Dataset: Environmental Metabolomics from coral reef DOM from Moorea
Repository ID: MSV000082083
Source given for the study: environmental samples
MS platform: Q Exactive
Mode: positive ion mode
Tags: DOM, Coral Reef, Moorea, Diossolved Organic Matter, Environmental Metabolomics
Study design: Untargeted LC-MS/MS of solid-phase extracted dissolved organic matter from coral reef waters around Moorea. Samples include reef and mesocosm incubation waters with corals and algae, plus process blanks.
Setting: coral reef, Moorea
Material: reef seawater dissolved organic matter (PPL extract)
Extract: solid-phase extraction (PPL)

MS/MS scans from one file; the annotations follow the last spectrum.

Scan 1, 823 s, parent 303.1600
strong (>30%): 81.0703 [C6H9+] 143.0861 [C11H11+] 145.1018 [C11H13+] 157.1019 [C12H13+] 183.1180 [C14H15+] 197.1326 [C15H17+] 207.1184 215.1442 [C15H19O+] 225.1279 [C16H17O+] 229.1224 [C15H17O2+] 243.1387 [C16H19O2+] 253.1234 [C17H17O2+] 256.8830 271.1328 [C17H19O3+] 285.1495 [C18H21O3+] 303.1592 [precursor]
medium (5-30%): 84.9601 93.0703 [C7H9+] 95.0861 [C7H11+] 119.0861 [C9H11+] 131.0863 [C10H11+] 133.1015 [C10H13+] 155.0863 [C12H11+] 159.0658 [C7H11O4+] 161.0966 [C11H13O+] 169.1020 [C13H13+] 173.0970 [C12H13O+] 211.1128 [C15H15O+]
Scan 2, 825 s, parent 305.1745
strong (>30%): 129.0184 [C5H5O4+] 185.0812 [C9H13O4+]
medium (5-30%): 131.0856 [C10H11+] 143.0856 [C11H11+] 145.1015 [C11H13+] 157.0133 157.1015 [C12H13+] 185.1328 [C14H17+] 209.1332 [C16H17+] 213.1277 [C15H17O+] 227.1433 [C16H19O+] 245.1533 [C16H21O2+] 255.1379 [C17H19O2+] 273.1487 [C17H21O3+] 287.1648 [C18H23O3+] 305.1748 [precursor]
weak (<5%): 81.0700 105.0702 [C8H9+] 119.0855 [C9H11+] 133.0652 139.0026 159.0809 169.1013 171.1173 173.0962 177.0912 195.1175 [C15H15+] 237.1283
Scan 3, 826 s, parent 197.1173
strong (>30%): 107.0856 [C8H11+] 133.1014 [C10H13+] 135.1169 [C10H15+] 179.1069 [C11H15O2+] 197.1172 [precursor]
medium (5-30%): 79.0546 [C6H7+] 81.0700 [C6H9+] 91.0543 [C7H7+] 93.0701 [C7H9+] 95.0492 [C6H7O+] 95.0856 [C7H11+] 105.0699 [C8H9+] 109.0649 [C7H9O+] 109.1013 [C8H13+] 119.0857 [C9H11+] 121.0649 [C8H9O+] 123.0441 [C7H7O2+] 123.0807 [C8H11O+] 137.0599 [C8H9O2+] 137.0963 [C9H13O+] 141.0546 151.0758 [C9H11O2+] 151.1119 [C10H15O+] 161.0963 [C11H13O+] 165.0547 165.0911 179.0344
weak (<5%): 151.0389
Scan 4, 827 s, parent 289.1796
strong (>30%): 90.9768 159.1172 [C12H15+] 169.1013 [C13H13+] 197.1329 [C15H17+] 211.1488 [C16H19+] 229.1586 [C16H21O+] 257.1537 [C17H21O2+] 289.1801 [precursor]
medium (5-30%): 81.0702 [C6H9+] 93.0700 [C7H9+] 105.0701 [C8H9+] 107.0857 [C8H11+] 119.0855 [C9H11+] 131.0859 [C10H11+] 133.1011 [C10H13+] 143.0855 [C11H11+] 145.1013 [C11H13+] 155.0859 [C12H11+] 157.1017 [C12H13+] 161.0963 [C11H13O+] 183.1170 [C14H15+] 187.1124 [C13H15O+] 187.1482 [C14H19+] 215.1433 [C15H19O+] 220.9351 237.9079 239.1441 [C17H19O+] 271.1698 [C18H23O2+]
Scan 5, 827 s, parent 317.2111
strong (>30%): 81.0701 [C6H9+] 105.0702 [C8H9+] 109.1016 [C8H13+] 119.0857 [C9H11+] 131.0858 [C10H11+] 133.1013 [C10H13+] 145.1014 [C11H13+] 157.1012 [C12H13+] 159.1172 [C12H15+] 183.1170 [C14H15+] 207.1015 [C12H15O3+] 243.1383 [C16H19O2+] 299.2007 [C20H27O2+] 317.2112 [precursor]
medium (5-30%): 95.0856 [C7H11+] 107.0856 [C8H11+] 161.0967 [C11H13O+] 169.1014 [C13H13+] 171.1166 [C13H15+] 173.1331 [C13H17+] 177.0918 [C11H13O2+] 185.1327 [C14H17+] 187.1122 [C13H15O+] 189.0915 [C12H13O2+] 197.1329 [C15H17+] 225.1286 271.2047 281.1902 [C20H25O+]

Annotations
1 (303.1600): The ion is C18H23O4+. (p = 0.91)
2 (305.1745): Ion formula probably C18H25O4+. This ion alone may not settle the call. (p = 0.69)
3 (197.1173): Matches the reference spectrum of Loliolide. Formula C11H16O3, ion [M+H]+, structure CC1(C)CC(O)CC2(C)OC(=O)C=C12.
4 (289.1796): The ion is C18H25O3+. (p = 1.00)
5 (317.2111): The ion is C20H29O3+. (p = 1.00)
